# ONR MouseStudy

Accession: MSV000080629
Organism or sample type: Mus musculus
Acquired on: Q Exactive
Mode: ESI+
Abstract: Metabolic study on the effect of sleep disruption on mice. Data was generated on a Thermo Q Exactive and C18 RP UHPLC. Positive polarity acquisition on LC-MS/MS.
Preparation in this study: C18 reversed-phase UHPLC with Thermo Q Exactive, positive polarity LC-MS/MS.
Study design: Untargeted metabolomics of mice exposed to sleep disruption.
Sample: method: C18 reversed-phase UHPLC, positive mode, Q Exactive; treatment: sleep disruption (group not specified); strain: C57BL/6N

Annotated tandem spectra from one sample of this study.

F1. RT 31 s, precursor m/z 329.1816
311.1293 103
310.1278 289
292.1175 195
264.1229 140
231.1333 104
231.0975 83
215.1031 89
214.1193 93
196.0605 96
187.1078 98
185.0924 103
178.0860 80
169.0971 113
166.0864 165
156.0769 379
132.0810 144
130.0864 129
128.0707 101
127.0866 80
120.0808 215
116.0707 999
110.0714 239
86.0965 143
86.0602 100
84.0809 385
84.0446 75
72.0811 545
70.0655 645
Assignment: Ion C14H25N4O5+, likely [M+H]+ of C14H24N4O5; structure open. Confidence 0.93.
Candidates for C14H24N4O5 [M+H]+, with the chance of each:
- Val-Asn-Pro, CC(C)C(N)C(=O)NC(CC(N)=O)C(=O)N1CCCC1C(=O)O: 0.47
- not listed: 0.53
Peaks:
- 231.1333 C10H19N2O4+ loss of C4H6N2O
- 231.0975 C9H15N2O5+ loss of C5H10N2
- 215.1031 C9H15N2O4+ loss of C5H10N2O
- 214.1193 C9H16N3O3+ loss of C5H9NO2
- 196.0605 C9H10NO4+ loss of C5H15N3O
- 187.1078 C8H15N2O3+ loss of C6H10N2O2
- 185.0924 C8H13N2O3+ loss of C6H12N2O2
- 178.0860 C10H12NO2+ loss of C4H13N3O3
- 169.0971 C8H13N2O2+ loss of C6H12N2O3
- 166.0864 C9H12NO2+ loss of C5H13N3O3
- 156.0769 C6H10N3O2+ loss of C8H15NO3
- 132.0810 C9H10N+ loss of C5H15N3O5
- 130.0864 C6H12NO2+ loss of C8H13N3O3
- 128.0707 C6H10NO2+
- 127.0866 C6H11N2O+
- 120.0808 C8H10N+
- 116.0707 C5H10NO2+
- 110.0714 C5H8N3+
- 86.0965 C5H12N+
- 86.0602 C4H8NO+
- 84.0809 C5H10N+
- 84.0446 C4H6NO+
- 72.0811 C4H10N+
- 70.0655 C4H8N+

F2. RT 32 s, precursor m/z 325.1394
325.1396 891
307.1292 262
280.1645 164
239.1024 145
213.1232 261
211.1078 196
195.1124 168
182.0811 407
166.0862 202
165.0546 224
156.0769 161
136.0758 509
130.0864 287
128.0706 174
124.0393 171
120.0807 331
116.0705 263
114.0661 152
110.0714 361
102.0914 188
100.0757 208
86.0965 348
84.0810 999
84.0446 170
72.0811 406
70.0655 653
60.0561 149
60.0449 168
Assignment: Ion C15H21N2O6+, likely [M+H]+ of C15H20N2O6; structure open. Confidence 0.77.
Peaks:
- 325.1396 precursor
- 307.1292 C15H19N2O5+ loss of H2O
- 239.1024 C11H15N2O4+ loss of C4H6O2
- 213.1232 C10H17N2O3+ loss of C5H4O3
- 211.1078 C10H15N2O3+ loss of C5H6O3
- 195.1124 C10H15N2O2+ loss of C5H6O4
- 182.0811 C9H12NO3+ loss of C6H9NO3
- 166.0862 C9H12NO2+ loss of C6H9NO4
- 165.0546 C9H9O3+ loss of C6H12N2O3
- 136.0758 C8H10NO+ loss of C7H11NO5
- 130.0864 C6H12NO2+ loss of C9H9NO4
- 128.0706 C6H10NO2+ loss of C9H11NO4
- 124.0393 C6H6NO2+
- 120.0807 C8H10N+
- 116.0705 C5H10NO2+
- 102.0914 C5H12NO+
- 100.0757 C5H10NO+
- 86.0965 C5H12N+
- 84.0810 C5H10N+
- 84.0446 C4H6NO+
- 72.0811 C4H10N+
- 70.0655 C4H8N+
- 60.0449 C2H6NO+

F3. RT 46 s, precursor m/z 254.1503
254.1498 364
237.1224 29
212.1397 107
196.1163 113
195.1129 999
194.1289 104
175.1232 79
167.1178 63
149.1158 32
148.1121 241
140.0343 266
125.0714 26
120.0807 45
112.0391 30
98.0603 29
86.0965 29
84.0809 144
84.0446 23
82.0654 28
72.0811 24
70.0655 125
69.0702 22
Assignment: Ion formula C12H20N3O3+; adduct and structure open. Class: Carboxylic acids and derivatives. Confidence 0.99.
Peaks:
- 254.1498 precursor
- 212.1397 C10H18N3O2+ loss of C2H2O
- 195.1129 C10H15N2O2+ loss of C2H5NO
- 194.1289 C10H16N3O+ loss of C2H4O2
- 175.1232 C11H15N2+ loss of CH5NO3
- 167.1178 C9H15N2O+ loss of C3H5NO2
- 148.1121 C10H14N+ loss of C2H6N2O3
- 140.0343 C6H6NO3+ loss of C6H14N2
- 120.0807 C8H10N+ loss of C4H10N2O3
- 84.0809 C5H10N+ loss of C7H10N2O3
- 70.0655 C4H8N+ loss of C8H12N2O3

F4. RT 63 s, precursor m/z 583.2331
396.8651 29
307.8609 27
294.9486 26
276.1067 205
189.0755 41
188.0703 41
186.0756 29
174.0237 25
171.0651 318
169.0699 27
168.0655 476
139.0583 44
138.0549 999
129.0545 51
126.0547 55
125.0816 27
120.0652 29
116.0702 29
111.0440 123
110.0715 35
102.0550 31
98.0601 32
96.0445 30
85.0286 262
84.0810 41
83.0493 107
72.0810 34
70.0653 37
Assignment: Ion formula C23H39N2O15+; adduct and structure open. Confidence 0.96.
Peaks:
- 276.1067 C11H18NO7+
- 189.0755 C8H13O5+
- 188.0703 C11H10NO2+
- 171.0651 C8H11O4+
- 168.0655 C8H10NO3+
- 138.0549 C7H8NO2+
- 129.0545 C6H9O3+
- 126.0547 C6H8NO2+
- 111.0440 C6H7O2+
- 85.0286 C4H5O2+
- 84.0810 C5H10N+
- 83.0493 C5H7O+

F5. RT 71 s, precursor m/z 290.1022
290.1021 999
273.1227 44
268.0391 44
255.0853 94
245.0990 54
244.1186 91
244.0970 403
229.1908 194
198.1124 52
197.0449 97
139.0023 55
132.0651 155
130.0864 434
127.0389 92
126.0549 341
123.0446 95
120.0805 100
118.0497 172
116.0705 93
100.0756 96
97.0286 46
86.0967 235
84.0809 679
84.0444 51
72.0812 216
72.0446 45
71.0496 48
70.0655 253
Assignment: Ion formula C15H16NO5+; adduct and structure open. Confidence 0.97.
Peaks:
- 290.1021 precursor
- 244.0970 C14H14NO3+ loss of CH2O2
- 197.0449 C9H9O5+ loss of C6H7N
- 132.0651 C5H10NO3+ loss of C10H6O2
- 127.0389 C6H7O3+ loss of C9H9NO2
- 126.0549 C6H8NO2+ loss of C9H8O3
- 123.0446 C7H7O2+ loss of C8H9NO3
- 120.0805 C8H10N+ loss of C7H6O5
- 118.0497 C4H8NO3+ loss of C11H8O2
- 116.0705 C5H10NO2+ loss of C10H6O3
- 100.0756 C5H10NO+ loss of C10H6O4
- 97.0286 C5H5O2+ loss of C10H11NO3
- 84.0809 C5H10N+
- 84.0444 C4H6NO+
- 72.0812 C4H10N+
- 72.0446 C3H6NO+
- 71.0496 C4H7O+
- 70.0655 C4H8N+

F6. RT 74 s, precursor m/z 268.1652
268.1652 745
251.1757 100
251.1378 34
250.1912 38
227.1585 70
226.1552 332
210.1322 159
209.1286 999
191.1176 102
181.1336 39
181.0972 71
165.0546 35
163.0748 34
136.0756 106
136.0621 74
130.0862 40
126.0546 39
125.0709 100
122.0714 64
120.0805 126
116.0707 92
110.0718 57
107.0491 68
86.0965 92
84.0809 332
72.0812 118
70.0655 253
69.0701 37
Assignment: Ion formula probably C13H22N3O3+. Confidence 0.74.
Peaks:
- 268.1652 precursor
- 226.1552 C11H20N3O2+ loss of C2H2O
- 209.1286 C11H17N2O2+ loss of C2H5NO
- 191.1176 C11H15N2O+ loss of C2H7NO2
- 181.0972 C9H13N2O2+ loss of C4H9NO
- 136.0756 C8H10NO+ loss of C5H12N2O2
- 125.0709 C6H9N2O+ loss of C7H13NO2
- 122.0714 C6H8N3+ loss of C7H14O3
- 120.0805 C8H10N+ loss of C5H12N2O3
- 116.0707 C5H10NO2+ loss of C8H12N2O
- 110.0718 C5H8N3+ loss of C8H14O3
- 107.0491 C7H7O+ loss of C6H15N3O2
- 86.0965 C5H12N+ loss of C8H10N2O3
- 84.0809 C5H10N+ loss of C8H12N2O3
- 72.0812 C4H10N+ loss of C9H12N2O3
- 70.0655 C4H8N+ loss of C9H14N2O3

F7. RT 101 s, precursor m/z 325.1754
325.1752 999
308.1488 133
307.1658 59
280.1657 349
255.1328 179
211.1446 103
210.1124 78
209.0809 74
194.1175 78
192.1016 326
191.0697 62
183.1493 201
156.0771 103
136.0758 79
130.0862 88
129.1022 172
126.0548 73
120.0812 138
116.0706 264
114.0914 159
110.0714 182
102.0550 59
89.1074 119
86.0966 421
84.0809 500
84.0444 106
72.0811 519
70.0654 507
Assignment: Ion formula probably C16H25N2O5+. Confidence 0.64.
Peaks:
- 325.1752 precursor
- 308.1488 C16H22NO5+ loss of NH3
- 307.1658 C16H23N2O4+ loss of H2O
- 255.1328 C12H19N2O4+ loss of C4H6O
- 211.1446 C11H19N2O2+ loss of C5H6O3
- 210.1124 C11H16NO3+ loss of C5H9NO2
- 209.0809 C11H13O4+ loss of C5H12N2O
- 194.1175 C11H16NO2+ loss of C5H9NO3
- 192.1016 C11H14NO2+ loss of C5H11NO3
- 191.0697 C11H11O3+ loss of C5H14N2O2
- 183.1493 C10H19N2O+ loss of C6H6O4
- 136.0758 C8H10NO+ loss of C8H15NO4
- 130.0862 C6H12NO2+ loss of C10H13NO3
- 129.1022 C6H13N2O+ loss of C10H12O4
- 126.0548 C6H8NO2+ loss of C10H17NO3
- 120.0812 C8H10N+
- 116.0706 C5H10NO2+
- 114.0914 C6H12NO+
- 102.0550 C4H8NO2+
- 89.1074 C4H13N2+
- 86.0966 C5H12N+
- 84.0809 C5H10N+
- 84.0444 C4H6NO+
- 72.0811 C4H10N+
- 70.0654 C4H8N+

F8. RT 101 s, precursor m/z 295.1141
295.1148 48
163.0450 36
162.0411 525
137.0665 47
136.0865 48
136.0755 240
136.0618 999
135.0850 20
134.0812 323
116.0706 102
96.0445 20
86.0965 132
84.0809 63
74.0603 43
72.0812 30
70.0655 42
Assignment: Ion C11H15N6O4+, likely [M+H]+ of C11H14N6O4; structure open. Confidence 0.96.
Candidates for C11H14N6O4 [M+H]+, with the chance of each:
- COC(=O)C(NC(=O)Nc1ncnc2nc[nH]c12)C(C)O (in silico): 0.21
- not listed: 0.79
Peaks:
- 295.1148 precursor
- 162.0411 C6H4N5O+ loss of C5H11NO3
- 136.0865 C7H10N3+ loss of C4H5N3O4
- 136.0755 C8H10NO+ loss of C3H5N5O3
- 136.0618 C5H6N5+ loss of C6H9NO4
- 134.0812 C5H12NO3+ loss of C6H3N5O
- 116.0706 C5H10NO2+ loss of C6H5N5O2
- 86.0965 C5H12N+
- 84.0809 C5H10N+
- 74.0603 C3H8NO+
- 70.0655 C4H8N+

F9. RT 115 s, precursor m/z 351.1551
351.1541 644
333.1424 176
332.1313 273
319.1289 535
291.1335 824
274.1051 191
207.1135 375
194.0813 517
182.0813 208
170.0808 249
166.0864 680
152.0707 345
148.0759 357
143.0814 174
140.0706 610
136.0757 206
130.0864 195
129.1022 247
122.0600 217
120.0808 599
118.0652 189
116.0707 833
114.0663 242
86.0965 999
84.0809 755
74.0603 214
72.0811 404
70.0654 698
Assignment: Ion formula probably C17H23N2O6+. Confidence 0.78.
Peaks:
- 351.1541 precursor
- 319.1289 C16H19N2O5+ loss of CH4O
- 291.1335 C15H19N2O4+ loss of C2H4O2
- 207.1135 C11H15N2O2+ loss of C6H8O4
- 194.0813 C10H12NO3+ loss of C7H11NO3
- 182.0813 C9H12NO3+ loss of C8H11NO3
- 170.0808 C8H12NO3+ loss of C9H11NO3
- 166.0864 C9H12NO2+ loss of C8H11NO4
- 152.0707 C8H10NO2+ loss of C9H13NO4
- 148.0759 C9H10NO+
- 143.0814 C6H11N2O2+
- 140.0706 C7H10NO2+
- 136.0757 C8H10NO+
- 130.0864 C6H12NO2+
- 129.1022 C6H13N2O+
- 122.0600 C7H8NO+
- 120.0808 C8H10N+
- 118.0652 C8H8N+
- 116.0707 C5H10NO2+
- 86.0965 C5H12N+
- 84.0809 C5H10N+
- 74.0603 C3H8NO+
- 72.0811 C4H10N+
- 70.0654 C4H8N+

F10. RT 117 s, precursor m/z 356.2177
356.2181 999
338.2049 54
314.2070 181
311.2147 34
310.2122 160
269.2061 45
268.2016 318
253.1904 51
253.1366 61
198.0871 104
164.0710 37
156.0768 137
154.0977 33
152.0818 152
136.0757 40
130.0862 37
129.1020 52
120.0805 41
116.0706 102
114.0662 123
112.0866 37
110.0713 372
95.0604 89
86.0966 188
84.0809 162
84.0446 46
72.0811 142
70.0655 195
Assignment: Ion formula probably C17H30N3O5+. Confidence 0.78.
Peaks:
- 356.2181 precursor
- 314.2070 C15H28N3O4+ loss of C2H2O
- 310.2122 C16H28N3O3+ loss of CH2O2
- 268.2016 C14H26N3O2+ loss of C3H4O3
- 253.1904 C14H25N2O2+ loss of C3H5NO3
- 198.0871 C8H12N3O3+ loss of C9H18O2
- 164.0710 C9H10NO2+ loss of C8H20N2O3
- 156.0768 C6H10N3O2+
- 154.0977 C7H12N3O+
- 152.0818 C7H10N3O+
- 136.0757 C8H10NO+
- 130.0862 C6H12NO2+
- 129.1020 C6H13N2O+
- 120.0805 C8H10N+
- 116.0706 C5H10NO2+
- 114.0662 C4H8N3O+
- 112.0866 C5H10N3+
- 110.0713 C5H8N3+
- 95.0604 C5H7N2+
- 86.0966 C5H12N+
- 84.0809 C5H10N+
- 84.0446 C4H6NO+
- 72.0811 C4H10N+
- 70.0655 C4H8N+

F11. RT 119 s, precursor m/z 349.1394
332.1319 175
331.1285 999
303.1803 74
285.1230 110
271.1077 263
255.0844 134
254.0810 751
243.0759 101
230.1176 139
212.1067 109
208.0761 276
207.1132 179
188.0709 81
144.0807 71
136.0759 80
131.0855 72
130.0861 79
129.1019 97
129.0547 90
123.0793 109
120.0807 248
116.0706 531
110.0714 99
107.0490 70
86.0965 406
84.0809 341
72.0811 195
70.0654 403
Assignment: Best formula C17H20N2O6 as [M+H]+; not identified further.
Peaks:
- 331.1285 C17H19N2O5+ loss of H2O
- 285.1230 C16H17N2O3+ loss of CH2O2 + H2O
- 271.1077 C15H15N2O3+ loss of C2H6O3
- 254.0810 C15H12NO3+ loss of C2H9NO3
- 243.0759 C13H11N2O3+ loss of C4H10O3
- 230.1176 C14H16NO2+ loss of C3H5NO4
- 212.1067 C14H14NO+ loss of C3H7NO5
- 208.0761 C14H10NO+ loss of C3H11NO5
- 207.1132 C11H15N2O2+ loss of C6H6O4
- 188.0709 C11H10NO2+ loss of C6H11NO4
- 144.0807 C10H10N+
- 136.0759 C8H10NO+
- 131.0855 C10H11+
- 130.0861 C6H12NO2+
- 129.1019 C6H13N2O+
- 129.0547 C6H9O3+
- 120.0807 C8H10N+
- 116.0706 C5H10NO2+
- 107.0490 C7H7O+
- 86.0965 C5H12N+
- 84.0809 C5H10N+
- 72.0811 C4H10N+
- 70.0654 C4H8N+

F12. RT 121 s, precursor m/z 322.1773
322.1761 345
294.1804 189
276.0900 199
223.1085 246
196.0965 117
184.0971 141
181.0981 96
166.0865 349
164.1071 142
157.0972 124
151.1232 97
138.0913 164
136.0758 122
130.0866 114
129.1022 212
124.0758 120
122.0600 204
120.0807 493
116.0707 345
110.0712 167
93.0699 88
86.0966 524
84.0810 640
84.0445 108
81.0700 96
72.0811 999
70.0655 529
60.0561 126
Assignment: Ion C16H24N3O4+, likely [M+H]+ of C16H23N3O4; structure open. Confidence 0.92.
Candidates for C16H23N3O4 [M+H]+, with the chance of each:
- Val-Gly-Phe, CC(C)C(N)C(=O)NCC(=O)NC(Cc1ccccc1)C(=O)O: 0.48
- not listed: 0.52
Peaks:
- 322.1761 precursor
- 294.1804 C15H24N3O3+ loss of CO
- 223.1085 C11H15N2O3+ loss of C5H9NO
- 196.0965 C10H14NO3+ loss of C6H10N2O
- 184.0971 C9H14NO3+ loss of C7H10N2O
- 181.0981 C9H13N2O2+ loss of C7H11NO2
- 166.0865 C9H12NO2+ loss of C7H12N2O2
- 164.1071 C10H14NO+ loss of C6H10N2O3
- 157.0972 C7H13N2O2+ loss of C9H11NO2
- 151.1232 C9H15N2+ loss of C7H9NO4
- 138.0913 C8H12NO+ loss of C8H12N2O3
- 136.0758 C8H10NO+ loss of C8H14N2O3
- 130.0866 C6H12NO2+ loss of C10H12N2O2
- 129.1022 C6H13N2O+ loss of C10H11NO3
- 124.0758 C7H10NO+ loss of C9H14N2O3
- 122.0600 C7H8NO+
- 120.0807 C8H10N+
- 116.0707 C5H10NO2+
- 110.0712 C5H8N3+
- 93.0699 C7H9+
- 86.0966 C5H12N+
- 84.0810 C5H10N+
- 84.0445 C4H6NO+
- 81.0700 C6H9+
- 72.0811 C4H10N+
- 70.0655 C4H8N+

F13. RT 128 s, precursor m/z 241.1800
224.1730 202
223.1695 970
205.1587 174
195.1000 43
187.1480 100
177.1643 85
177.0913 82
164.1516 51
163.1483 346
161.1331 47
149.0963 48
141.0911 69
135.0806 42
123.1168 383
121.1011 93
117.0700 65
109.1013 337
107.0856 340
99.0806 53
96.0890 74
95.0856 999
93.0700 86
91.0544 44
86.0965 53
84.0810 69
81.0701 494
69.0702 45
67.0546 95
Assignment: Ion C14H25O3+, likely [M+H]+ of C14H24O3; structure open. Confidence 0.70.
Peaks:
- 223.1695 C14H23O2+ loss of H2O
- 205.1587 C14H21O+ loss of 2 H2O
- 187.1480 C14H19+ loss of 3 H2O
- 177.1643 C13H21+ loss of CH2O2 + H2O
- 163.1483 C12H19+ loss of C2H6O3
- 161.1331 C12H17+ loss of C2H8O3
- 141.0911 C8H13O2+ loss of C6H12O
- 123.1168 C9H15+ loss of C5H10O3
- 117.0700 C9H9+ loss of C5H16O3
- 109.1013 C8H13+ loss of C6H12O3
- 107.0856 C8H11+ loss of C6H14O3
- 99.0806 C6H11O+ loss of C8H14O2
- 95.0856 C7H11+ loss of C7H14O3
- 93.0700 C7H9+ loss of C7H16O3
- 91.0544 C7H7+ loss of C7H18O3
- 81.0701 C6H9+ loss of C8H16O3
- 69.0702 C5H9+ loss of C9H16O3
- 67.0546 C5H7+ loss of C9H18O3

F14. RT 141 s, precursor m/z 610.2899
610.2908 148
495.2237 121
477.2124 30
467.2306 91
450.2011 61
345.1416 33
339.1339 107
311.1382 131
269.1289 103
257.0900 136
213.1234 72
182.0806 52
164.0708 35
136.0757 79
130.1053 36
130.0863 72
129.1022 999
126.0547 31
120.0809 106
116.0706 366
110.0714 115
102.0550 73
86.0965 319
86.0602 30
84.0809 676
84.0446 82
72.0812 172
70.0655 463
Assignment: Ion C31H40N5O8+, likely [M+H]+ of C31H39N5O8; structure open. Class: Carboxylic acids and derivatives. Confidence 0.96.
Peaks:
- 610.2908 precursor
- 495.2237 C26H31N4O6+ loss of C5H9NO2
- 339.1339 C19H19N2O4+
- 311.1382 C18H19N2O3+
- 269.1289 C16H17N2O2+
- 213.1234 C10H17N2O3+
- 182.0806 C9H12NO3+
- 136.0757 C8H10NO+
- 130.0863 C6H12NO2+
- 129.1022 C6H13N2O+
- 120.0809 C8H10N+
- 116.0706 C5H10NO2+
- 110.0714 C5H8N3+
- 102.0550 C4H8NO2+
- 86.0965 C5H12N+
- 84.0809 C5H10N+
- 84.0446 C4H6NO+
- 72.0812 C4H10N+
- 70.0655 C4H8N+

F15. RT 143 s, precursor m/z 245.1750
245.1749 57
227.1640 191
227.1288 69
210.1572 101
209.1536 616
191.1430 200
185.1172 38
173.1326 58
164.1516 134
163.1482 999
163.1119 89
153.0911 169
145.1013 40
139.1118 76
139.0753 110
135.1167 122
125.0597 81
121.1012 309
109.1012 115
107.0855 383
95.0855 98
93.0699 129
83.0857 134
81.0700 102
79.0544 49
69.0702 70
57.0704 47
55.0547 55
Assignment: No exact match. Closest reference: 3-hydroxylauric acid, CCCCCCCCCC(O)CC(=O)O ([M+H]+ 217.1798), shifted by +27.9949 (+CO). Formula C13H24O4, [M+H]+. The link is tentative.
Peaks:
- 245.1749 precursor
- 227.1640 C13H23O3+ loss of H2O
- 209.1536 C13H21O2+ loss of 2 H2O
- 191.1430 C13H19O+ loss of 3 H2O
- 185.1172 C10H17O3+ loss of C3H8O
- 163.1482 C12H19+ loss of CH6O4
- 163.1119 C11H15O+ loss of C2H10O3
- 139.1118 C9H15O+ loss of C4H10O3
- 135.1167 C10H15+ loss of C3H10O4
- 125.0597 C7H9O2+ loss of C6H16O2
- 109.1012 C8H13+ loss of C5H12O4
- 107.0855 C8H11+ loss of C5H14O4
- 95.0855 C7H11+ loss of C6H14O4
- 93.0699 C7H9+ loss of C6H16O4
- 83.0857 C6H11+ loss of C7H14O4
- 81.0700 C6H9+ loss of C7H16O4
- 79.0544 C6H7+ loss of C7H18O4

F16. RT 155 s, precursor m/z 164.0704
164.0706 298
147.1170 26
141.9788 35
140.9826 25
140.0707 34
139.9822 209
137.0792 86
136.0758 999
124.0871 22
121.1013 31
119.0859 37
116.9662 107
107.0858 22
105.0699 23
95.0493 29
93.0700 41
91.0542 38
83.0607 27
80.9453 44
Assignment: Ion formula C9H10NO2+; adduct and structure open. Confidence 1.00.
Candidates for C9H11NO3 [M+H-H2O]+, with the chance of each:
- Tyrosine, NC(Cc1ccc(O)cc1)C(=O)O: 0.15
- not listed: 0.85
Peaks:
- 164.0706 precursor
- 136.0758 C8H10NO+ loss of CO
- 93.0700 C7H9+ loss of C2HNO2

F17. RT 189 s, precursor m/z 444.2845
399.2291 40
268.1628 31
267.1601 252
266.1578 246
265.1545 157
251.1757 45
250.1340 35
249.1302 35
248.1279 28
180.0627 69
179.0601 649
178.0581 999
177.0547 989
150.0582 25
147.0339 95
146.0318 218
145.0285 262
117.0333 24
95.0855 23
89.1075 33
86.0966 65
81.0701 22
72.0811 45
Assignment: No annotation.

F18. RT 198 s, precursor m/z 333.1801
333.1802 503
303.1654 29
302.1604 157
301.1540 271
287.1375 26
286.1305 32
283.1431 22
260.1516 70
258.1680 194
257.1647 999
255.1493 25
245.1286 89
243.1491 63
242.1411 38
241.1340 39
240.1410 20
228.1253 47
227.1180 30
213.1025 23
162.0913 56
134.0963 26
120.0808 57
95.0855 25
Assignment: Ion C18H25N2O4+, likely [M+H]+ of C18H24N2O4; structure open. Confidence 0.98.
Peaks:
- 333.1802 precursor
- 301.1540 C17H21N2O3+ loss of CH4O
- 257.1647 C16H21N2O+ loss of C2H4O3
- 245.1286 C14H17N2O2+ loss of C4H8O2
- 243.1491 C15H19N2O+ loss of C3H6O3
- 162.0913 C10H12NO+ loss of C8H13NO3
- 120.0808 C8H10N+

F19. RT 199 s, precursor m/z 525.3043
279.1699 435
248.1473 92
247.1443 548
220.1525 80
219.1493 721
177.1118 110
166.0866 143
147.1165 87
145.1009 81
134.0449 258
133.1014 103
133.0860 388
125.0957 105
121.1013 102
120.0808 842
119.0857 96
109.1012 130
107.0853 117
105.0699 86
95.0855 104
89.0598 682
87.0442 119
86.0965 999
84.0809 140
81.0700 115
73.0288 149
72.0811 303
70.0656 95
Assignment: Ion C29H41N4O5+, likely [M+H]+ of C29H40N4O5; structure open. Confidence 0.92.
Peaks:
- 279.1699 C15H23N2O3+
- 247.1443 C14H19N2O2+
- 219.1493 C13H19N2O+
- 166.0866 C9H12NO2+
- 147.1165 C11H15+
- 145.1009 C11H13+
- 134.0449 C4H8NO4+
- 125.0957 C8H13O+
- 120.0808 C8H10N+
- 119.0857 C9H11+
- 109.1012 C8H13+
- 107.0853 C8H11+
- 105.0699 C8H9+
- 95.0855 C7H11+
- 87.0442 C4H7O2+
- 86.0965 C5H12N+
- 84.0809 C5H10N+
- 81.0700 C6H9+
- 73.0288 C3H5O2+
- 72.0811 C4H10N+
- 70.0656 C4H8N+

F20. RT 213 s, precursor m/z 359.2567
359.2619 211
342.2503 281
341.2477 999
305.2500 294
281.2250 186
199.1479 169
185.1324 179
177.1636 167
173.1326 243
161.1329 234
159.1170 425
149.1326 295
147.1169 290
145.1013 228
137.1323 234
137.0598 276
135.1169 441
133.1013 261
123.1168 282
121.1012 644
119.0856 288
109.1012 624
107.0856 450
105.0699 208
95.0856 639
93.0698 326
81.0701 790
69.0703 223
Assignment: Ion formula C23H35O3+; adduct and structure open. Confidence 1.00.
Peaks:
- 359.2619 precursor
- 341.2477 C23H33O2+ loss of H2O
- 281.2250 C21H29+ loss of C2H6O3
- 199.1479 C15H19+ loss of C8H16O3
- 185.1324 C14H17+ loss of C9H18O3
- 177.1636 C13H21+ loss of C10H14O3
- 173.1326 C13H17+ loss of C10H18O3
- 161.1329 C12H17+ loss of C11H18O3
- 159.1170 C12H15+
- 149.1326 C11H17+
- 147.1169 C11H15+
- 145.1013 C11H13+
- 137.1323 C10H17+
- 137.0598 C8H9O2+
- 135.1169 C10H15+
- 123.1168 C9H15+
- 119.0856 C9H11+
- 109.1012 C8H13+
- 107.0856 C8H11+
- 105.0699 C8H9+
- 95.0856 C7H11+
- 93.0698 C7H9+
- 81.0701 C6H9+
- 69.0703 C5H9+
